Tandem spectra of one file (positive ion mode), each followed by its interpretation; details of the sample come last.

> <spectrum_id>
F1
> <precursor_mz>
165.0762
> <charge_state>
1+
• 69.0339;999 [C4H5O+ loss of C2H8O4]
• 85.0286;345 [C4H5O2+ loss of C2H8O3]
• 83.0494;303 [C5H7O+ loss of CH6O4]
• 116.0707;300
• 71.0495;240 [C4H7O+ loss of C2H6O4]
• 99.0441;233 [C5H7O2+ loss of CH6O3]
• 111.0441;231 [C6H7O2+ loss of 3 H2O]
• 57.0340;212 [C3H5O+]
• 123.0441;210
• 165.0770;185 [C6H13O5+ (precursor)]
• 129.0547;184 [C6H9O3+ loss of 2 H2O]
• 147.0653;173 [C6H11O4+ loss of H2O]
• 148.0760;152
• 88.0758;149
• 61.0289;144 [C2H5O2+]
• 87.0442;133 [C4H7O2+ loss of C2H6O3]
• 95.0493;124
• 119.0492;118
• 81.0337;105 [C5H5O+ loss of CH8O4]
• 73.0287;101 [C3H5O2+ loss of C3H8O3]
• 84.0446;96
• 101.0598;95 [C5H9O2+ loss of CH2O2 + H2O]
• 96.0445;94
• 95.0128;92 [C5H3O2+ loss of CH10O3]
• 91.0544;89
• 147.0551;85
• 98.0601;77
• 103.0390;75 [C4H7O3+ loss of C2H6O2]
• 55.0548;75 [C4H7+]
• 102.0551;66
• 56.9653;60
• 105.0336;59
• 121.0285;54
• 91.0390;53 [C3H7O3+ loss of C3H6O2]
• 70.0372;51
• 120.0810;44
Assignment: Ion formula C6H13O5+; adduct and structure open. Eluted at 0.4 min.
Ranked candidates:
- 0.30 Mannitol, OCC(O)C(O)C(O)C(O)CO as [M+H-H2O]+
- 0.08 1,5-anhydro-glucitol, OCC1OCC(O)C(O)C1O as [M+H]+
- 0.04 2-(hydroxymethyl)pentane-1,2,3,4,5-pentol, OCC(O)C(O)C(O)(CO)CO as [M+H-H2O]+
- 0.03 OCC(O)C(O)C(O)CC(O)O as [M+H-H2O]+ (in silico)
- 0.55 none of these

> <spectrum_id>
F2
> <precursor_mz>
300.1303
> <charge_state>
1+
• 103.0391;999 [C4H7O3+]
• 93.0547;604 [C3H9O3+]
• 85.0286;598 [C4H5O2+]
• 101.0598;500 [C5H9O2+]
• 97.0285;449 [C5H5O2+]
• 57.0340;412 [C3H5O+]
• 75.0444;324 [C3H7O2+]
• 219.0864;276 [C9H15O6+ loss of CH7NO3]
• 139.0500;271
• 138.0551;238
• 69.0339;203 [C4H5O+]
• 199.0715;196
• 71.0495;179 [C4H7O+]
• 127.0391;160 [C6H7O3+]
• 83.0494;147 [C5H7O+]
• 99.0441;140 [C5H7O2+]
• 87.0442;134 [C4H7O2+]
• 111.0441;128 [C6H7O2+]
• 282.0956;127
• 187.0599;122 [C8H11O5+]
• 85.0648;121 [C5H9O+]
• 265.0918;120 [C10H17O8+ loss of H2O + NH3]
• 138.0913;116
• 131.0337;113 [C5H7O4+]
• 73.0287;109 [C3H5O2+]
• 173.0444;109 [C7H9O5+]
• 114.0554;103
• 145.0495;103 [C6H9O4+]
• 247.0811;98 [C10H15O7+ loss of 2 H2O + NH3]
• 103.0753;95 [C5H11O2+]
• 159.0657;85 [C7H11O4+]
• 115.0385;80 [C5H7O3+]
• 141.0177;79 [C6H5O4+]
• 113.0229;79 [C5H5O3+]
• 89.0594;77 [C4H9O2+]
• 219.0166;73
Assignment: Ion formula C10H22NO9+; adduct and structure open. Eluted at 0.4 min.

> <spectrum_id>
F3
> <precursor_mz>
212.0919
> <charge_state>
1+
• 212.0919;999 [C10H14NO4+ (precursor)]
• 194.0813;543 [C10H12NO3+ loss of H2O]
• 87.0442;518 [C4H7O2+]
• 108.0444;253 [C6H6NO+]
• 126.0550;187 [C6H8NO2+ loss of C4H6O2]
• 180.0657;178 [C9H10NO3+ loss of CH4O]
• 121.0649;73 [C8H9O+ loss of C2H5NO3]
• 153.0548;70 [C8H9O3+ loss of C2H5NO]
• 167.0702;66 [C9H11O3+ loss of CH3NO]
• 195.0845;62
• 85.0286;60 [C4H5O2+]
• 149.0599;57 [C9H9O2+ loss of CH5NO2]
• 96.0444;51 [C5H6NO+]
• 152.0708;48 [C8H10NO2+ loss of C2H4O2]
• 138.0550;46 [C7H8NO2+ loss of C3H6O2]
• 195.0651;46 [C10H11O4+ loss of NH3]
• 73.0287;42 [C3H5O2+]
• 123.0440;36 [C7H7O2+ loss of C3H7NO2]
• 177.0545;36 [C10H9O3+ loss of H2O + NH3]
• 111.0917;35
• 97.0285;32 [C5H5O2+]
• 95.0492;32 [C6H7O+]
• 117.0548;30 [C5H9O3+ loss of C5H5NO]
• 135.0443;29 [C8H7O2+ loss of C2H7NO2]
• 88.0475;29
• 166.0863;27 [C9H12NO2+ loss of CH2O2]
• 69.0339;25 [C4H5O+]
• 93.0700;23 [C7H9+]
• 110.0602;22 [C6H8NO+]
• 57.0339;22 [C3H5O+]
• 189.0065;19
• 107.0491;18
• 56.9653;18
• 98.9753;17
• 158.9967;17
• 168.0647;17
Assignment: Ion formula C10H14NO4+; adduct and structure open. Eluted at 0.4 min.

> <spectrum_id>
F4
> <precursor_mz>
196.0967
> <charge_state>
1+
• 196.0969;999 [C10H14NO3+ (precursor)]
• 137.0598;256 [C8H9O2+ loss of C2H5NO]
• 164.0707;223 [C9H10NO2+ loss of CH4O]
• 120.0808;220 [C8H10N+ loss of C2H4O3]
• 178.0864;173 [C10H12NO2+ loss of H2O]
• 147.0441;116 [C9H7O2+ loss of CH7NO]
• 110.0601;82 [C6H8NO+ loss of C4H6O2]
• 151.0392;68 [C8H7O3+ loss of C2H7N]
• 119.0492;66 [C8H7O+ loss of C2H7NO2]
• 133.0284;63 [C8H5O2+ loss of C2H9NO]
• 69.0339;53 [C4H5O+]
• 123.0442;48 [C7H7O2+ loss of C3H7NO]
• 165.0549;41 [C9H9O3+ loss of CH5N]
• 85.0286;38 [C4H5O2+]
• 96.0444;36 [C5H6NO+]
• 136.0757;30 [C8H10NO+ loss of C2H4O2]
• 95.0493;29 [C6H7O+]
• 56.9653;29
• 87.0442;28 [C4H7O2+]
• 73.0287;25 [C3H5O2+]
• 91.0544;24 [C7H7+]
• 165.0749;23
• 179.0694;23 [C10H11O3+ loss of NH3]
• 173.0121;23
• 121.0842;21
• 83.0494;21 [C5H7O+]
• 172.9531;20
• 135.0444;19 [C8H7O2+ loss of C2H7NO]
• 172.9925;19
• 97.0284;19 [C5H5O2+ loss of C5H9NO]
• 55.0548;19 [C4H7+]
• 79.0545;18 [C6H7+]
• 152.0708;17 [C8H10NO2+ loss of C2H4O]
• 172.9762;17
• 71.0495;16 [C4H7O+]
• 105.0335;16 [C7H5O+ loss of C3H9NO2]
Assignment: Ion formula C10H14NO3+; adduct and structure open. Eluted at 0.4 min.

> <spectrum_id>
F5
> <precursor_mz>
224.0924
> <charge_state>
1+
• 224.0923;999 [C11H14NO4+ (precursor)]
• 87.0442;409 [C4H7O2+]
• 138.0551;289 [C7H8NO2+ loss of C4H6O2]
• 192.0656;216 [C10H10NO3+ loss of CH4O]
• 138.0914;158 [C8H12NO+ loss of C3H2O3]
• 86.0602;124 [C4H8NO+]
• 206.0819;56 [C11H12NO3+ loss of H2O]
• 164.0707;53 [C9H10NO2+ loss of C2H4O2]
• 120.0808;52 [C8H10N+]
• 143.0340;49 [C6H7O4+ loss of C5H7N]
• 96.0444;44 [C5H6NO+]
• 69.0339;43 [C4H5O+]
• 144.0372;42
• 85.0286;38 [C4H5O2+]
• 73.0287;38 [C3H5O2+]
• 115.0391;36 [C5H7O3+]
• 97.0286;36 [C5H5O2+]
• 191.0821;35
• 69.0703;31 [C5H9+]
• 99.0442;28 [C5H7O2+]
• 149.0234;27 [C8H5O3+ loss of C3H9NO]
• 193.0694;27
• 129.0547;24 [C6H9O3+ loss of C5H5NO]
• 165.0547;24 [C9H9O3+ loss of C2H5NO]
• 83.0493;24 [C5H7O+]
• 139.0590;23
• 120.9956;22
• 88.0475;22
• 155.9745;22
• 158.9967;21
• 178.0860;21 [C10H12NO2+ loss of CH2O2]
• 98.9754;20
• 111.0443;20 [C6H7O2+]
• 101.0234;20 [C4H5O3+]
• 177.0544;18 [C10H9O3+ loss of CH5NO]
• 56.9653;17
Assignment: Ion formula probably C11H14NO4+. This ion alone may not settle the call. Eluted at 0.4 min.

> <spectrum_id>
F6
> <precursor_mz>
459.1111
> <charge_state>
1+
• 459.1109;999 [C17H24NaO13+ (precursor)]
• 317.0842;452 [C11H18NaO9+]
• 147.0053;152
• 165.0161;140 [C6H6NaO4+]
• 318.0874;63
• 335.0952;60
• 275.0733;29
• 229.0685;24 [C8H14NaO6+]
• 73.0287;21
• 97.0285;20 [C5H5O2+]
• 85.0284;16 [C4H5O2+]
• 137.0594;12
• 185.0419;11 [C6H10NaO5+]
• 148.0087;11
• 166.0193;10
Assignment: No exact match. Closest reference: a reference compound, Cc1occc(=O)c1OC1OC(COC2OCC(O)(CO)C2O)C(O)C(O)C1O ([M+Na]+ 443.1160), shifted by +15.9949 (+O). Formula C17H24O13, [M+Na]+. Treat the relationship as a lead only. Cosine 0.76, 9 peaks. Eluted at 0.4 min.

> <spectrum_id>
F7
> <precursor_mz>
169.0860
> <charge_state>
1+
• 95.0856;999 [C7H11+ loss of C2H2O3]
• 151.0755;855 [C9H11O2+ loss of H2O]
• 169.0858;811 [C9H13O3+ (precursor)]
• 123.0805;686 [C8H11O+ loss of CH2O2]
• 109.0649;559 [C7H9O+ loss of C2H4O2]
• 69.0339;519 [C4H5O+]
• 123.0077;396
• 105.0700;282 [C8H9+ loss of CH2O2 + H2O]
• 142.0500;281
• 81.0701;232 [C6H9+ loss of C3H4O3]
• 144.9975;205
• 152.0704;182
• 141.0182;163
• 67.0546;152 [C5H7+]
• 95.0492;136 [C6H7O+ loss of C3H6O2]
• 79.0545;126 [C6H7+ loss of C3H6O3]
• 93.0700;119 [C7H9+ loss of C2H4O3]
• 123.0443;116 [C7H7O2+ loss of C2H6O]
• 142.0864;109
• 114.0550;107
• 127.0393;106 [C6H7O3+ loss of C3H6]
• 81.0337;104 [C5H5O+ loss of C4H8O2]
• 107.0856;96 [C8H11+ loss of CH2O3]
• 133.0649;95 [C9H9O+ loss of 2 H2O]
• 141.0546;87 [C7H9O3+ loss of C2H4]
• 128.9508;82
• 130.9818;82
• 56.9653;81
• 96.0889;81
• 146.9940;75
• 152.0798;73
• 91.0543;73 [C7H7+ loss of C2H6O3]
• 124.0839;72
• 109.0285;70 [C6H5O2+ loss of C3H8O]
• 85.0287;65 [C4H5O2+ loss of C5H8O]
• 138.0549;60
Assignment: Ion C9H13O3+, likely [M+H]+ of C9H12O3; structure open. Eluted at 0.4 min.

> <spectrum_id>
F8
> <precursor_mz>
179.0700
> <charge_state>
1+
• 147.0441;999 [C9H7O2+ loss of CH4O]
• 119.0492;497 [C8H7O+ loss of C2H4O2]
• 179.0698;202 [C10H11O3+ (precursor)]
• 148.0475;103
• 91.0543;97 [C7H7+ loss of C3H4O3]
• 137.0599;68 [C8H9O2+ loss of C2H2O]
• 148.0757;53
• 151.0757;43 [C9H11O2+ loss of CO]
• 120.0526;39
• 101.0599;35
• 85.0285;35
• 56.9653;32
• 162.0915;32
• 73.0287;25
• 69.0338;23
• 145.0334;21
• 136.0280;21
Assignment: Ion formula C10H11O3+; adduct and structure open. Eluted at 0.4 min.

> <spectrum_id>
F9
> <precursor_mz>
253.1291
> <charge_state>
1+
• 85.0286;999 [C4H5O2+]
• 73.0651;421 [C4H9O+]
• 127.0391;338 [C6H7O3+]
• 97.0285;274 [C5H5O2+]
• 145.0497;251
• 236.0921;147
• 69.0338;131 [C4H5O+]
• 87.0441;115 [C4H7O2+]
• 99.0441;99 [C5H7O2+]
• 163.0605;95 [C6H11O5+ loss of C4H10O2]
• 109.0285;88 [C6H5O2+]
• 222.0769;85
• 61.0289;84 [C2H5O2+]
• 208.0970;77
• 115.0392;76 [C5H7O3+]
• 73.0289;73 [C3H5O2+]
• 195.1125;70
• 96.0443;69
• 175.0604;63 [C7H11O5+ loss of C3H10O2]
• 137.0596;59 [C8H9O2+]
• 91.0389;59 [C3H7O3+]
• 81.0337;59 [C5H5O+]
• 55.0547;57 [C4H7+]
• 86.0319;55
• 194.0813;52
• 147.0442;49
• 222.1127;48
• 57.0340;48 [C3H5O+]
• 71.0496;43 [C4H7O+]
• 234.0766;39
• 150.0555;38
• 179.0702;35
• 56.9654;35
• 235.1080;35
• 152.0709;34
• 98.9755;33
Assignment: Ion C10H21O7+, likely [M+H]+ of C10H20O7; structure open. Eluted at 0.4 min.

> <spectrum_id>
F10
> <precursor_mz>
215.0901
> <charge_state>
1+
• 155.0704;999 [C8H11O3+ loss of C2H4O2]
• 109.0649;148 [C7H9O+]
• 137.0599;123 [C8H9O2+ loss of C2H6O3]
• 156.0744;89
• 174.9915;88
• 215.0889;82
• 197.0804;73 [C10H13O4+ loss of H2O]
• 151.0755;70 [C9H11O2+ loss of CH2O2 + H2O]
• 198.0758;66
• 193.0016;62
• 84.9598;59
• 81.0702;49 [C6H9+]
• 113.0345;46
• 167.0703;45 [C9H11O3+ loss of CH4O2]
• 98.9754;45
• 169.0858;44 [C9H13O3+ loss of CH2O2]
• 125.0599;44 [C7H9O2+ loss of C3H6O3]
• 179.0702;43 [C10H11O3+ loss of 2 H2O]
• 123.0441;42 [C7H7O2+ loss of C3H8O3]
• 133.0649;41 [C9H9O+ loss of CH6O4]
• 85.0287;39
• 123.0803;38
• 197.0444;38
• 97.0285;36
• 95.0494;35
• 69.0339;33
• 56.9653;33
• 116.9858;32
• 105.0698;32
• 125.0235;31
• 152.0700;30
• 180.0647;28
• 153.0549;28
• 179.0344;27
• 79.0544;26
• 151.0386;25
Assignment: Ion C10H15O5+, likely [M+H]+ of C10H14O5; structure open. Eluted at 0.4 min.

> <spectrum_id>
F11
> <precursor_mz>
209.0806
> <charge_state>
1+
• 177.0548;999 [C10H9O3+ loss of CH4O]
• 209.0802;440 [C11H13O4+ (precursor)]
• 149.0599;355 [C9H9O2+ loss of C2H4O2]
• 121.0649;201 [C8H9O+ loss of C3H4O3]
• 131.0492;183 [C9H7O+ loss of C2H6O3]
• 159.0441;173 [C10H7O2+ loss of CH6O2]
• 186.9915;127
• 178.0588;127
• 56.9659;109
• 192.0646;95
• 147.0441;92 [C9H7O2+ loss of C2H6O2]
• 205.0022;90
• 103.0543;89 [C8H7+]
• 191.0702;75 [C11H11O3+ loss of H2O]
• 107.0493;73 [C7H7O+]
• 85.0286;67 [C4H5O2+]
• 98.9753;66
• 137.0597;66 [C8H9O2+ loss of C3H4O2]
• 178.0857;62
• 192.1019;56
• 91.0542;54 [C7H7+]
• 168.9809;53
• 84.9600;53
• 96.0444;51
• 163.0393;47 [C9H7O3+ loss of C2H6O]
• 97.0285;45 [C5H5O2+]
• 149.0238;44 [C8H5O3+ loss of C3H8O]
• 93.0700;44 [C7H9+]
• 110.0602;43
• 164.0709;43
• 161.0122;42
• 148.0521;41
• 119.0496;40 [C8H7O+ loss of C3H6O3]
• 158.9970;39
• 194.0573;37
• 163.0753;36
Assignment: Ion formula C11H13O4+; adduct and structure open. Eluted at 0.5 min.

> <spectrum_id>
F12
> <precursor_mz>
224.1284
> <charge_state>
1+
• 224.1281;999 [C12H18NO3+ (precursor)]
• 87.0442;519 [C4H7O2+]
• 138.0914;371 [C8H12NO+ loss of C4H6O2]
• 138.0550;317 [C7H8NO2+ loss of C5H10O]
• 192.0654;115
• 120.0809;114 [C8H10N+]
• 206.0817;63
• 164.0706;57 [C9H10NO2+ loss of C3H8O]
• 96.0444;53 [C5H6NO+]
• 149.0235;49
• 165.0544;39 [C9H9O3+ loss of C3H9N]
• 178.0726;38
• 177.0546;35
• 155.9752;33
• 98.9754;32
• 139.0949;32
• 179.0698;31 [C10H11O3+ loss of C2H7N]
• 200.9724;31
• 143.0340;31
• 167.0706;30 [C9H11O3+ loss of C3H7N]
• 97.0284;28 [C5H5O2+]
• 88.0477;28
• 129.0546;26 [C6H9O3+ loss of C6H9N]
• 137.0598;26 [C8H9O2+ loss of C4H9NO]
• 69.0338;24 [C4H5O+]
• 121.0648;24 [C8H9O+]
• 178.0870;23 [C10H12NO2+ loss of C2H6O]
• 73.0287;23 [C3H5O2+]
• 163.0393;22
• 193.0475;22
• 144.0373;21
• 85.0284;21
• 56.9654;20
• 107.0493;20
• 111.0437;19
• 116.9859;19
Assignment: Ion formula C12H18NO3+; adduct and structure open. Eluted at 0.5 min.

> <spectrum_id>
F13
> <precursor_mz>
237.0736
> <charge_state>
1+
• 237.0729;999 [C10H14NaO5+ (precursor)]
• 87.0442;740 [C4H7O2+]
• 152.0705;429
• 206.0815;404
• 205.0977;392
• 220.0971;321
• 85.0286;273 [C4H5O2+]
• 141.0544;250 [C7H9O3+ loss of C3H5NaO2]
• 97.0285;223 [C5H5O2+]
• 218.0826;205
• 96.0445;202
• 147.0441;199 [C9H7O2+ loss of CH7NaO3]
• 69.0339;198 [C4H5O+]
• 220.0606;194
• 101.0598;186 [C5H9O2+]
• 194.0808;174
• 201.0751;172 [C9H13O5+ loss of CHNa]
• 213.9233;172
• 177.0547;165 [C10H9O3+ loss of H5NaO2]
• 137.0599;163 [C8H9O2+]
• 173.0123;147
• 115.0391;143 [C5H7O3+]
• 129.0549;141 [C6H9O3+]
• 186.9915;139
• 178.0863;138
• 56.9653;136
• 138.0551;134
• 123.0442;133 [C7H7O2+]
• 158.9967;133
• 127.0391;132 [C6H7O3+]
• 83.0493;132 [C5H7O+]
• 71.0495;130 [C4H7O+]
• 192.1021;128
• 73.0288;125 [C3H5O2+]
• 81.0339;123 [C5H5O+]
• 99.0440;119 [C5H7O2+]
Assignment: Ion formula C10H14NaO5+; adduct and structure open. This ion alone may not settle the call. Eluted at 0.5 min.

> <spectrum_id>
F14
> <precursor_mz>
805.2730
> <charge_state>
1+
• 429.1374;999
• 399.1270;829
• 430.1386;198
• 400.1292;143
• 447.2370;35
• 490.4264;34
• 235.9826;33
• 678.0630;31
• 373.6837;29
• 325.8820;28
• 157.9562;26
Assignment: Unknown. Eluted at 0.5 min.

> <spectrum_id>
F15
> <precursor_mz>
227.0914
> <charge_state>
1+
• 167.0705;999 [C9H11O3+ loss of C2H4O2]
• 177.0548;481 [C10H9O3+ loss of CH6O2]
• 149.0599;215 [C9H9O2+ loss of C2H6O3]
• 209.0809;133 [C11H13O4+ loss of H2O]
• 121.0649;125 [C8H9O+]
• 168.0739;111
• 137.0598;77 [C8H9O2+ loss of C3H6O3]
• 159.0442;76 [C10H7O2+ loss of CH8O3]
• 194.0814;70
• 131.0493;68 [C9H7O+ loss of C2H8O4]
• 178.0581;67
• 103.0543;43 [C8H7+]
• 107.0492;37
• 227.0910;35 [C11H15O5+ (precursor)]
• 93.0700;33
• 191.0704;27
• 155.0703;25
• 140.0468;25
• 91.0543;23
• 163.0392;23
• 194.0575;22
• 135.0444;21
• 181.0860;21
Assignment: Ion formula C11H15O5+; adduct and structure open. Eluted at 0.5 min.

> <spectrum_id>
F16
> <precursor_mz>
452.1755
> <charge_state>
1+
• 141.0547;999 [C7H9O3+]
• 73.0287;792 [C3H5O2+]
• 115.0391;572 [C5H7O3+]
• 97.0285;530 [C5H5O2+]
• 109.0285;360 [C6H5O2+]
• 85.0286;354 [C4H5O2+]
• 57.0340;224 [C3H5O+]
• 145.0497;183 [C6H9O4+]
• 69.0339;180 [C4H5O+]
• 127.0391;167 [C6H7O3+]
• 61.0289;118 [C2H5O2+]
• 237.0758;115 [C12H13O5+]
• 207.0655;100 [C11H11O4+]
• 177.0548;94 [C10H9O3+]
• 267.0854;94
• 150.0762;86 [C5H12NO4+]
• 133.0495;81 [C5H9O4+]
• 165.0547;74 [C9H9O3+]
• 142.0580;67
• 153.0547;63 [C8H9O3+]
• 219.0652;53 [C12H11O4+]
• 132.0654;48
• 241.0709;47 [C11H13O6+]
• 447.3467;43
• 223.0603;41 [C11H11O5+]
• 144.0659;37
• 87.0441;31
• 116.0424;27
• 249.0758;27
• 98.0319;26
• 179.0701;26
• 193.0498;25
• 231.0656;25
• 259.0815;25
• 163.0609;24
• 81.0337;23
Assignment: Ion C18H30NO12+, likely [M+NH4]+ of C18H26O12; structure open. Likely class: Organooxygen compounds. Eluted at 0.5 min.
Ranked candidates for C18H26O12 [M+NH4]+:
- 0.30 COc1cc(OC2OC(COC3OCC(O)C(O)C3O)C(O)C(O)C2O)ccc1O
- 0.11 Capparoside a, COc1cc(O)ccc1OC1OC(COC2OCC(O)C(O)C2O)C(O)C(O)C1O
- 0.59 none of these

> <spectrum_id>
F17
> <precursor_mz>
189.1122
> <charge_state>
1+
• 111.0806;999 [C7H11O+ loss of C2H6O3]
• 107.0856;333 [C8H11+ loss of CH6O4]
• 141.0911;255 [C8H13O2+ loss of CH4O2]
• 153.0912;254 [C9H13O2+ loss of 2 H2O]
• 81.0701;219 [C6H9+]
• 95.0856;203 [C7H11+ loss of C2H6O4]
• 142.1228;174
• 93.0700;173 [C7H9+ loss of C2H8O4]
• 127.0755;150 [C7H11O2+ loss of C2H6O2]
• 171.1017;135 [C9H15O3+ loss of H2O]
• 109.0649;130 [C7H9O+ loss of C2H8O3]
• 123.0805;128 [C8H11O+ loss of CH6O3]
• 83.0494;112 [C5H7O+]
• 125.0962;104 [C8H13O+ loss of CH2O2 + H2O]
• 129.0547;95 [C6H9O3+ loss of C3H8O]
• 79.0545;88 [C6H7+]
• 85.0650;87 [C5H9O+]
• 71.0495;86 [C4H7O+]
• 112.0839;80
• 57.0340;75 [C3H5O+]
• 55.0548;73 [C4H7+]
• 129.0911;70 [C7H13O2+ loss of C2H4O2]
• 67.0546;69 [C5H7+]
• 99.0805;61 [C6H11O+ loss of C3H6O3]
• 86.0966;58
• 97.0650;57 [C6H9O+ loss of C3H8O3]
• 113.0599;56 [C6H9O2+ loss of C3H8O2]
• 73.0526;56
• 111.0443;55 [C6H7O2+ loss of C3H10O2]
• 99.0442;53 [C5H7O2+ loss of C4H10O2]
• 135.0807;47 [C9H11O+ loss of 3 H2O]
• 161.0597;45
• 69.0339;45 [C4H5O+]
• 83.0857;41 [C6H11+]
• 59.0497;38
• 132.0655;36
Assignment: Ion formula C9H17O4+; adduct and structure open. Eluted at 0.5 min.

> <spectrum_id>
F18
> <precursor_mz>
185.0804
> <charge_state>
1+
• 121.0649;999 [C8H9O+ loss of CH2O2 + H2O]
• 125.0598;945 [C7H9O2+ loss of C2H4O2]
• 81.0337;596 [C5H5O+]
• 84.9599;534
• 167.0704;457 [C9H11O3+ loss of H2O]
• 93.0700;431 [C7H9+ loss of C2H4O4]
• 107.0492;377 [C7H7O+ loss of C2H6O3]
• 97.0649;370 [C6H9O+ loss of C3H4O3]
• 139.0754;266 [C8H11O2+ loss of CH2O2]
• 95.0492;257 [C6H7O+ loss of C3H6O3]
• 141.0548;226 [C7H9O3+ loss of C2H4O]
• 117.9798;214
• 79.0545;192 [C6H7+]
• 97.0285;182 [C5H5O2+ loss of C4H8O2]
• 149.0598;169 [C9H9O2+ loss of 2 H2O]
• 185.0799;151 [C9H13O4+ (precursor)]
• 123.0441;141 [C7H7O2+ loss of C2H6O2]
• 139.0396;130 [C7H7O3+ loss of C2H6O]
• 126.0914;123
• 95.0856;119 [C7H11+ loss of C2H2O4]
• 143.9966;114
• 83.0494;104 [C5H7O+]
• 71.0495;103 [C4H7O+]
• 116.9719;103
• 81.0700;99 [C6H9+]
• 130.0281;96
• 114.9563;96
• 122.0681;82
• 102.9702;82
• 111.0804;81 [C7H11O+ loss of C2H2O3]
• 67.0546;79 [C5H7+]
• 111.0442;78 [C6H7O2+ loss of C3H6O2]
• 126.0628;76
• 125.9863;75
• 115.9642;74
• 153.0543;70 [C8H9O3+ loss of CH4O]
Assignment: Ion formula C9H13O4+; adduct and structure open. Eluted at 0.5 min.

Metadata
Mass spectrometer: Q Exactive
Study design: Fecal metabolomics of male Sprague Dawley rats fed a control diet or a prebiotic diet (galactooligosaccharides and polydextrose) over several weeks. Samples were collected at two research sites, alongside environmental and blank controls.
Material: bedding
Run type: medium control
Dataset: ONR RatStudy
Repository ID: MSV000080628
